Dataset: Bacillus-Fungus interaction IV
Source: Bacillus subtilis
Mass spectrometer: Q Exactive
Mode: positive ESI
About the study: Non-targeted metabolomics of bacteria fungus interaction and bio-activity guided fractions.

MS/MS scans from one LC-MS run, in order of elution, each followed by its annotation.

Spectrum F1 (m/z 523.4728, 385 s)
81.0701 27.2 [C6H9+]
83.0857 13.9 [C6H11+]
85.1013 10.4 [C6H13+]
95.0855 38.6 [C7H11+]
97.1013 12.2 [C7H13+]
109.1014 22.2 [C8H13+]
111.1048 5.3
111.1167 12.6 [C8H15+]
120.9553 4.5
123.1171 11.0 [C9H15+]
137.1328 8.6 [C10H17+]
521.8530 5.0
523.4735 100.0 [C33H63O4+ precursor]
Result: Ion formula probably C33H63O4+.

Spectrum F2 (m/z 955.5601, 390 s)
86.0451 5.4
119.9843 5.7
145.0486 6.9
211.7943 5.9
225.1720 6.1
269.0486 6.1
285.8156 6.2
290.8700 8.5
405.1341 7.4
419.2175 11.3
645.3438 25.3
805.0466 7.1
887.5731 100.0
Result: No confident match or formula.

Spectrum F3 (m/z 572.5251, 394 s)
81.0702 23.5 [C6H9+]
83.0858 14.7 [C6H11+]
85.1014 12.2 [C6H13+]
95.0857 27.3 [C7H11+]
97.1012 12.7 [C7H13+]
109.1013 18.8 [C8H13+]
111.1169 7.9 [C8H15+]
123.1169 10.7 [C9H15+]
125.1327 2.8
137.1329 5.2 [C10H17+]
151.1487 2.2
243.2321 3.1
257.2474 3.3
285.2428 14.9 [C17H33O3+]
299.2584 100.0 [C18H35O3+]
313.2741 85.1 [C19H37O3+]
327.2896 8.1 [C20H39O3+]
537.4880 61.2 [C34H65O4+]
Result: Level 3: DG 15:0_16:0 | C34H66O5 | [M+NH4]+. Branching and the place of the chain on the backbone are not determined.

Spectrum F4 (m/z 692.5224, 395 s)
81.0702 28.1 [C6H9+]
83.0859 13.9 [C6H11+]
85.1015 10.7 [C6H13+]
95.0857 29.0 [C7H11+]
97.1014 11.1 [C7H13+]
109.1013 19.3 [C8H13+]
111.1174 6.2 [C8H15+]
123.1171 10.6 [C9H15+]
129.1400 2.2
137.1329 7.5 [C10H17+]
303.7572 2.2
347.3889 2.1
446.9513 2.3
537.4880 100.0 [C34H65O4+]
547.5646 2.3
551.5035 52.6 [C35H67O4+]
Result: Lipid: PE 32:0 (C37H74NO8P, [M+H]+). Sum composition; the individual chains are not resolved.

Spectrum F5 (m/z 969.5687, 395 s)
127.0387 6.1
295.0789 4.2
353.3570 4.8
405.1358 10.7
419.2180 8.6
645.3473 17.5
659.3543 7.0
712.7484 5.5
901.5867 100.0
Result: Unknown.

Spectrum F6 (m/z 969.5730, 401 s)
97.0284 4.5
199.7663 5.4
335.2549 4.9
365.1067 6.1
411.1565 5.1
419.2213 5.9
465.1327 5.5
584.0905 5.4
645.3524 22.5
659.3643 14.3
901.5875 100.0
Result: Unassigned.

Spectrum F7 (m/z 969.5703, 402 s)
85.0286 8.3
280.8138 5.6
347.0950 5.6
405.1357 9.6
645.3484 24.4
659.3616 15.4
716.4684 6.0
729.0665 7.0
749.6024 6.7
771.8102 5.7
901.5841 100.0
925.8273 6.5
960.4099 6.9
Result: Unassigned.

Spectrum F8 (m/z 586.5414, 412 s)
81.0700 17.3 [C6H9+]
83.0858 13.6 [C6H11+]
85.1014 8.0 [C6H13+]
95.0856 28.3 [C7H11+]
97.1011 11.5 [C7H13+]
109.1012 11.7 [C8H13+]
111.1170 5.7 [C8H15+]
123.1169 10.2 [C9H15+]
137.1326 4.9 [C10H17+]
151.1487 2.8
192.2355 2.2
285.2422 2.7
299.2582 36.9 [C18H35O3+]
327.1901 2.1
327.2891 24.1 [C20H39O3+]
512.4014 2.7
551.5040 100.0 [C35H67O4+]
Result: Fragments are those of a diacylglycerol. Mass fits DG 15:0_17:0, C35H68O5, as [M+NH4]+. The spectrum gives chain length, not branching or attachment site.

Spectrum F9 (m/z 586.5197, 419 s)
81.0701 100.0 [C6H9+]
83.0860 8.9 [C6H11+]
93.0699 24.4 [C7H9+]
95.0856 74.5 [C7H11+]
97.1011 5.7 [C7H13+]
105.0698 9.2 [C8H9+]
107.0856 35.7 [C8H11+]
109.1013 61.6 [C8H13+]
119.0858 24.1 [C9H11+]
121.1012 43.6 [C9H13+]
123.1169 24.9 [C9H15+]
133.1015 18.5 [C10H13+]
135.1168 25.1 [C10H15+]
137.1329 8.1 [C10H17+]
145.1016 8.6 [C11H13+]
147.1172 18.7 [C11H15+]
149.1329 26.7 [C11H17+]
159.1171 11.0 [C12H15+]
161.1324 15.8 [C12H17+]
163.1480 21.4 [C12H19+]
173.1327 11.9 [C13H17+]
175.1482 13.5 [C13H19+]
187.1483 8.2 [C14H19+]
189.1635 16.1 [C14H21+]
191.1795 5.8 [C14H23+]
203.1794 12.5 [C15H23+]
217.1956 9.2 [C16H25+]
477.4441 7.0 [C35H57+]
Result: C38H68NO3+; most likely C38H64O3 as [M+NH4]+. No structure assigned.
Chance of each structure for C38H64O3 [M+NH4]+: 10% CC(C)=CCCC(C)=CCCC(C)=CCCC(C)=CCCC(C)=CCCC(C)=CCCC(C)=CCOCC(O)CO; 90% other

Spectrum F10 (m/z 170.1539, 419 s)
111.1170 21.0 [C8H15+]
128.1434 100.0 [C8H18N+]
170.1541 78.5 [C10H20NO+ precursor]
Result: C10H20NO+; most likely C10H19NO as [M+H]+. No structure assigned.

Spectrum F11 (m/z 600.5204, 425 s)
81.0701 13.6 [C6H9+]
83.0858 9.1 [C6H11+]
85.1013 6.9 [C6H13+]
91.9016 2.2
95.0855 17.7 [C7H11+]
96.0340 2.1
97.1013 9.7 [C7H13+]
109.1011 12.3 [C8H13+]
123.1170 6.8 [C9H15+]
129.0711 2.2
137.1326 4.5 [C10H17+]
151.1486 4.1 [C11H19+]
267.2338 4.4
299.2584 87.0 [C18H35O3+]
309.2794 6.2 [C20H37O2+]
327.2896 17.5 [C20H39O3+]
341.2687 14.1 [C20H37O4+]
369.3000 2.7
378.2761 2.9
565.4830 100.0 [C35H65O5+]
Result: C35H70NO6+; most likely C35H66O6 as [M+NH4]+. No structure assigned. Likely class: Glycerolipids.

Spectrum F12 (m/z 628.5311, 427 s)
79.0546 8.8 [C6H7+]
81.0701 100.0 [C6H9+]
83.0858 12.5 [C6H11+]
93.0700 26.4 [C7H9+]
95.0856 76.4 [C7H11+]
97.1013 7.8 [C7H13+]
105.0698 14.1 [C8H9+]
107.0856 45.3 [C8H11+]
109.1013 62.7 [C8H13+]
117.0548 31.0 [C5H9O3+]
119.0858 19.7 [C9H11+]
121.1013 48.8 [C9H13+]
123.1169 30.7 [C9H15+]
133.1014 16.6 [C10H13+]
135.0654 10.9 [C5H11O4+]
135.1169 29.4 [C10H15+]
137.1326 14.1 [C10H17+]
145.1012 11.0 [C11H13+]
147.1171 20.5 [C11H15+]
149.1327 30.4 [C11H17+]
159.1171 9.6 [C12H15+]
161.1326 19.9 [C12H17+]
163.1485 13.7 [C12H19+]
173.1326 10.0 [C13H17+]
175.1481 16.8 [C13H19+]
189.1641 12.2 [C14H21+]
203.1796 10.2 [C15H23+]
217.1954 7.4 [C16H25+]
Result: C40H70NO4+; most likely C40H66O4 as [M+NH4]+. No structure assigned.
